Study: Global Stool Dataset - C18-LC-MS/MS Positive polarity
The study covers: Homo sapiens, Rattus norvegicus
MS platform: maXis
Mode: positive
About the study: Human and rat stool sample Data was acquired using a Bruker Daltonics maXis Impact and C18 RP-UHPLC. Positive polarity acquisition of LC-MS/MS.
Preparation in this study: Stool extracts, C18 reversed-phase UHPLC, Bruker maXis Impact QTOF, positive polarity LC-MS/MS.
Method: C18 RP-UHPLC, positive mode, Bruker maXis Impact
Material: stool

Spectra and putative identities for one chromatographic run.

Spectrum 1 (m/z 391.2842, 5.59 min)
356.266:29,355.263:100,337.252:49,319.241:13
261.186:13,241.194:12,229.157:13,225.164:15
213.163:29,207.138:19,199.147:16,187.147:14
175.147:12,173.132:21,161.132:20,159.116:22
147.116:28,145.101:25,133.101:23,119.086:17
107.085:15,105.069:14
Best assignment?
Main product ions: 355.263 C24H35O2+, 337.252 C24H33O+. cholic acid, C24H40O5, [M+H-H2O]+, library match (level 2). SMILES CC(CCC(=O)O)C1CCC2C3C(O)CC4CC(O)CCC4(C)C3CC(O)C12C

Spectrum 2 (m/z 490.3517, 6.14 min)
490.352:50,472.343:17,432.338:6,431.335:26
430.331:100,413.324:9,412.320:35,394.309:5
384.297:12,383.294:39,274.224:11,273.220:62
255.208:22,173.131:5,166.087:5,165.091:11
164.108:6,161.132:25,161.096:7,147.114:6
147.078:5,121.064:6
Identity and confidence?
Fragment formulas: 430.331 C27H44NO3+, 412.320 C27H42NO2+, 383.294 C26H39O2+, 273.220 C19H29O+, 255.208 C19H27+, 161.132 C12H17+. C29H48NO5+; most likely C29H47NO5 as [M+H]+. No structure assigned.
Possible structures for C29H47NO5 [M+H]+ (probability): 0.15 CC(=O)OC1CC(CO)CNC12OC1CC3C4CCC5CC(O)CCC5(C)C4CCC3(C)C1C2C (in silico); 0.03 CC(=O)OC1CCC2(C)C(CCC3C2CCC2(C)C3CC3OC4(NCC(CO)CC4O)C(C)C32)C1 (in silico); 0.82 not listed

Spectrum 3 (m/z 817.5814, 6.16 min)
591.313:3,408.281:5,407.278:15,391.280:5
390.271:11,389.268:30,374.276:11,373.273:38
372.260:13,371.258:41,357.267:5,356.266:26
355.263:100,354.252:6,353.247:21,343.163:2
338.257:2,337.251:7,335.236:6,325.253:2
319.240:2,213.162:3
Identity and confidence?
Fragments: 389.268 C24H37O4+, 373.273 C24H37O3+, 371.258 C24H35O3+, 355.263 C24H35O2+. The ion is C48H81O10+.
Possible structures for C24H40O5 [2M+H]+ (probability): 0.30 cholic acid, CC(CCC(=O)O)C1CCC2C3C(O)CC4CC(O)CCC4(C)C3CC(O)C12C; 0.06 1,3,12-Trihydroxycholan-24-oic acid, CC(CCC(=O)O)C1CCC2C3CCC4CC(O)CC(O)C4(C)C3CC(O)C12C; 0.06 6a,12a-Dihydroxylithocholic acid, CC(CCC(=O)O)C1CCC2C3CC(O)C4CC(O)CCC4(C)C3CC(O)C12C; 0.04 Cygnocholic acid, CC(CCC(=O)O)C1CC(O)C2C3C(O)CC4CC(O)CCC4(C)C3CCC12C; 0.04 Muricholic acid, CC(CCC(=O)O)C1CCC2C3C(O)C(O)C4CC(O)CCC4(C)C3CCC12C; 0.50 not listed

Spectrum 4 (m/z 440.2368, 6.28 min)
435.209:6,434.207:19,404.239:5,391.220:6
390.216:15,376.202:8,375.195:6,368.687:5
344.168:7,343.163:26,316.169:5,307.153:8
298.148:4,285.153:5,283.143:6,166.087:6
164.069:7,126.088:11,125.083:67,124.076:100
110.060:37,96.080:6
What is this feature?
Unknown.

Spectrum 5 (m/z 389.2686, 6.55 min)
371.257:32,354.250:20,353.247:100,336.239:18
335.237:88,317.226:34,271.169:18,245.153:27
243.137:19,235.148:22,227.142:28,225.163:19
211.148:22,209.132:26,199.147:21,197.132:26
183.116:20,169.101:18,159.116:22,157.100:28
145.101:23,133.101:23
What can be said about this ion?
The ion is C24H37O4+. Likely class: Steroids and steroid derivatives.

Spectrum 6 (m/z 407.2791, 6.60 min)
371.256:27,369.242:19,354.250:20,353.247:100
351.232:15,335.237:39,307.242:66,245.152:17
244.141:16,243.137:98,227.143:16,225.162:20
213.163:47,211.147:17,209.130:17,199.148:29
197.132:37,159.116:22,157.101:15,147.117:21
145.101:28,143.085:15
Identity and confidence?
Peaks explained: 353.247 C24H33O2+, 335.237 C24H31O+, 307.242 C23H31+, 213.163 C16H21+, 199.148 C15H19+, 197.132 C15H17+. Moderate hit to 3-alpha-7-beta-12-keto, CC(CCC(=O)O)C1CCC2C3C(O)CC4CC(O)CCC4(C)C3CC(=O)C12C; C24H38O5 as [M+H]+. The formula is firmer than the structure.

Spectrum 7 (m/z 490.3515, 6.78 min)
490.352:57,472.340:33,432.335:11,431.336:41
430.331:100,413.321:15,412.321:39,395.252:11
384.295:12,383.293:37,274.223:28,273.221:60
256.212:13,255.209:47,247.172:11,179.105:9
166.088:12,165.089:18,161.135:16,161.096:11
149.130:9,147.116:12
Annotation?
Assigned ions: 430.331 C27H44NO3+, 412.321 C27H42NO2+, 273.221 C19H29O+, 255.209 C19H27+. C29H48NO5+; most likely C29H47NO5 as [M+H]+. No structure assigned.
Possible structures for C29H47NO5 [M+H]+ (probability): 0.15 CC(=O)OC1CC(CO)CNC12OC1CC3C4CCC5CC(O)CCC5(C)C4CCC3(C)C1C2C (in silico); 0.03 CC(=O)OC1CCC2(C)C(CCC3C2CCC2(C)C3CC3OC4(NCC(CO)CC4O)C(C)C32)C1 (in silico); 0.82 not listed

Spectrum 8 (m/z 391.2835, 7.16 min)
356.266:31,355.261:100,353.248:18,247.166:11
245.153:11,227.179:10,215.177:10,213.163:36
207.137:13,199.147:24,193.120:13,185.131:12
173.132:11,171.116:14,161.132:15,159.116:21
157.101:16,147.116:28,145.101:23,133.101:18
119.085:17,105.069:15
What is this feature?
[M+H-H2O]+ of C24H40O5: cholic acid, CC(CCC(=O)O)C1CCC2C3C(O)CC4CC(O)CCC4(C)C3CC(O)C12C, or an isomer much like it. Likely class: Steroids and steroid derivatives.
Possible structures (probability): 0.16 3alpha,12alpha-Dihydroxy-5beta-chol-8-en-24-oic Acid, CC(CCC(=O)O)C1CCC2C3=C(CC(O)C21C)C1(C)CCC(O)CC1CC3 as [M+H]+; 0.10 cholic acid, CC(CCC(=O)O)C1CCC2C3C(O)CC4CC(O)CCC4(C)C3CC(O)C12C as [M+H-H2O]+; 0.03 avicholic acid, CC(CCC(=O)O)C1C(O)CC2C3C(O)CC4CC(O)CCC4(C)C3CCC21C as [M+H-H2O]+; 0.71 not listed

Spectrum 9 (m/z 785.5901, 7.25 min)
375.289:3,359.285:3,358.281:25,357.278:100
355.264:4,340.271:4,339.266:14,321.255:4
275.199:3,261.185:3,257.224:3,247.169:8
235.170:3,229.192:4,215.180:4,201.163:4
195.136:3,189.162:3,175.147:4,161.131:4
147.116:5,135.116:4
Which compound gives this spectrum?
Fragments: 357.278 C24H37O2+, 339.266 C24H35O+. The ion is C48H81O8+.
Possible structures for C24H40O4 [2M+H]+ (probability): 0.30 Deoxycholic acid, CC(CCC(=O)O)C1CCC2C3CCC4CC(O)CCC4(C)C3CC(O)C12C; 0.13 ChenoDeoxyCholic acid, CC(CCC(=O)O)C1CCC2C3C(O)CC4CC(O)CCC4(C)C3CCC12C; 0.05 Hyodeoxycholic acid, CC(CCC(=O)O)C1CCC2C3CC(O)C4CC(O)CCC4(C)C3CCC12C; 0.04 CC(CCC(=O)O)C1CCC2C3CCC4CC(O)CCC4(C)C3C(O)CC12C; 0.03 1beta,3alpha-Dihydroxy-5beta-cholan-24-oic Acid, CC(CCC(=O)O)C1CCC2C3CCC4CC(O)CC(O)C4(C)C3CCC12C; 0.45 not listed

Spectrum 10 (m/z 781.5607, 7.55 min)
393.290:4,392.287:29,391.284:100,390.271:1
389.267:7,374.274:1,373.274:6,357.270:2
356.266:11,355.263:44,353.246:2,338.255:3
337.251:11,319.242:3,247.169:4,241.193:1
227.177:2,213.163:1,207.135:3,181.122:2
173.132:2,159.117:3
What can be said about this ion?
The ion is C48H77O8+.

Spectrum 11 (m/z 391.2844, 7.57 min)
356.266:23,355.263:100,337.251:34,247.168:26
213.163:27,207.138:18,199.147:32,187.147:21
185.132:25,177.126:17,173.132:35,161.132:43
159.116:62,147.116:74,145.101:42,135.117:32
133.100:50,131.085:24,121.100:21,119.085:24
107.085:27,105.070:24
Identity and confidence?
Main product ions: 355.263 C24H35O2+, 147.116 C11H15+. The ion is C24H39O4+. May be an in-source fragment.

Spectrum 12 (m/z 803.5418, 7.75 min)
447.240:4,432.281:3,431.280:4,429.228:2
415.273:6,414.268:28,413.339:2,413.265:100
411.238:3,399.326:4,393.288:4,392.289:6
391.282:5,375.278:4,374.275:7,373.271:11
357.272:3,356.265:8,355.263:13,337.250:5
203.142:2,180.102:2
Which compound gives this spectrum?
The ion is C48H76NaO8+.

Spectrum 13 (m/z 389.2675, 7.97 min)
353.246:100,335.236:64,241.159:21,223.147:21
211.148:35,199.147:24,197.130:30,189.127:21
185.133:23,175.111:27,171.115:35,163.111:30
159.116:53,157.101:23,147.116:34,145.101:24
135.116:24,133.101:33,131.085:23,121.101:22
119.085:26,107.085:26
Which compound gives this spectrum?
Main product ions: 353.246 C24H33O2+, 335.236 C24H31O+, 171.115 C13H15+, 159.116 C12H15+. The ion is C24H37O4+. May be an in-source fragment.

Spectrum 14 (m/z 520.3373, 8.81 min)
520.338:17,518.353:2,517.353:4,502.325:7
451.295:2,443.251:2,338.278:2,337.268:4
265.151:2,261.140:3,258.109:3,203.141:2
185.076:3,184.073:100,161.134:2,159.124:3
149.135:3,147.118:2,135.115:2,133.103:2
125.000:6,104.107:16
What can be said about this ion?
Peaks explained: 502.325 C26H49NO6P+, 184.073 C5H15NO4P+, 125.000 C2H6O4P+, 104.107 C5H14NO+. [M+H]+ of LPC 18:2, C26H50NO7P (rule-based lipid annotation). Double-bond position and branching are not determined.

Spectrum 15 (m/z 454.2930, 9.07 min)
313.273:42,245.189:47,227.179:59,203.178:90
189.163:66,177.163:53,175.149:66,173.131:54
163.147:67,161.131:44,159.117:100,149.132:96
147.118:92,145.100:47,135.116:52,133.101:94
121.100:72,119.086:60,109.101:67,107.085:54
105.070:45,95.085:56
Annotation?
Level 3: LPE 16:0 | C21H44NO7P | [M+H]+.

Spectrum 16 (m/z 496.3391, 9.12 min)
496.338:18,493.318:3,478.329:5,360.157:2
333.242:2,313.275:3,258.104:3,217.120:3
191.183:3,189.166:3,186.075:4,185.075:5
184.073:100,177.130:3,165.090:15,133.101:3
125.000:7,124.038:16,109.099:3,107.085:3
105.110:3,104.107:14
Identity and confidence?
Peaks explained: 184.073 C5H15NO4P+, 165.090 C10H13O2+, 124.038 C6H6NO2+, 104.107 C5H14NO+. Lipid: LPC 16:0 (C24H50NO7P, [M+H]+).

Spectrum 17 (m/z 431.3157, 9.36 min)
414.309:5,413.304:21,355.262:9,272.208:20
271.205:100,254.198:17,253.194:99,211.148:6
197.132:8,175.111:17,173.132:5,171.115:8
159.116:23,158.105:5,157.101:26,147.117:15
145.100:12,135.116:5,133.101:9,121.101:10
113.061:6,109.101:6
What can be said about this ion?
Fragments: 271.205 C19H27O+, 253.194 C19H25+, 159.116 C12H15+, 157.101 C12H13+. The ion is C27H43O4+.

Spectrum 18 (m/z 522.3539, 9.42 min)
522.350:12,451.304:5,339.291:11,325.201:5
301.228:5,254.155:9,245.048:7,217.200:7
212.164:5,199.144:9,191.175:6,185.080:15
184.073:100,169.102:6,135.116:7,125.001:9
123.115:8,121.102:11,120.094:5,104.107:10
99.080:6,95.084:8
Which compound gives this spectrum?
Peaks explained: 185.080 C9H13O4+, 184.073 C5H15NO4P+, 135.116 C10H15+, 104.107 C5H14NO+, 99.080 C6H11O+, 95.084 C7H11+. lysophosphatidylcholine; LPC 18:1; C26H52NO7P; [M+H]+. Double-bond position and branching are not determined.

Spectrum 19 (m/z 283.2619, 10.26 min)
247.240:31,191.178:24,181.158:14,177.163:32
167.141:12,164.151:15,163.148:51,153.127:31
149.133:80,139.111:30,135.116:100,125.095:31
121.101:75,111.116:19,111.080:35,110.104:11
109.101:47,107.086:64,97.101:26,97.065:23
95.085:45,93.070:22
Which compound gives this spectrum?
Fragments: 149.133 C11H17+, 135.116 C10H15+, 121.101 C9H13+. The ion is C18H35O2+.

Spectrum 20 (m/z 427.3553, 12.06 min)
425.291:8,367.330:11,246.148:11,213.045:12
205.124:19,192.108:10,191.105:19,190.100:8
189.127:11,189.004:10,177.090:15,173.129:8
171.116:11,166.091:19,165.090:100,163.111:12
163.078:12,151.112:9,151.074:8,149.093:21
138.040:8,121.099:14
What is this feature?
Main product ions: 191.105 C12H15O2+, 189.127 C13H17O+, 177.090 C11H13O2+, 171.116 C13H15+, 165.090 C10H13O2+, 163.111 C11H15O+. The ion is C29H47O2+.

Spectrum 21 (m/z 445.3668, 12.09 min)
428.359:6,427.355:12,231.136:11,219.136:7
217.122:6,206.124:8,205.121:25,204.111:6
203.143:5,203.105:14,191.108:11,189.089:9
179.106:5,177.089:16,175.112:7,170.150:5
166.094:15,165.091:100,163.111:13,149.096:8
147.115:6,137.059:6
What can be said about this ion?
Fragment formulas: 427.355 C29H47O2+, 205.121 C13H17O2+, 203.105 C13H15O2+, 177.089 C11H13O2+, 165.091 C10H13O2+, 163.111 C11H15O+. The ion is C29H49O3+.

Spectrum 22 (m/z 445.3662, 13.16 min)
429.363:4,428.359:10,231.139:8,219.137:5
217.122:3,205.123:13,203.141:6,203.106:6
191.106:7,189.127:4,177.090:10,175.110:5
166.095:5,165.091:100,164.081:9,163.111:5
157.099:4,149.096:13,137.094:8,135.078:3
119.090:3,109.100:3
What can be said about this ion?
The ion is C29H49O3+. Likely class: Prenol lipids.
Possible structures for C29H48O3 [M+H]+ (probability): 0.07 Cc1c(C)c2c(c(C)c1O)CC(=O)C(C)(CCCC(C)CCCC(C)CCCC(C)C)O2; 0.05 Cc1c(C)c2c(c(C)c1O)CCC(C)(CCCC(C)CCCC(C)CCCC(C)C=O)O2 (in silico); 0.88 not listed
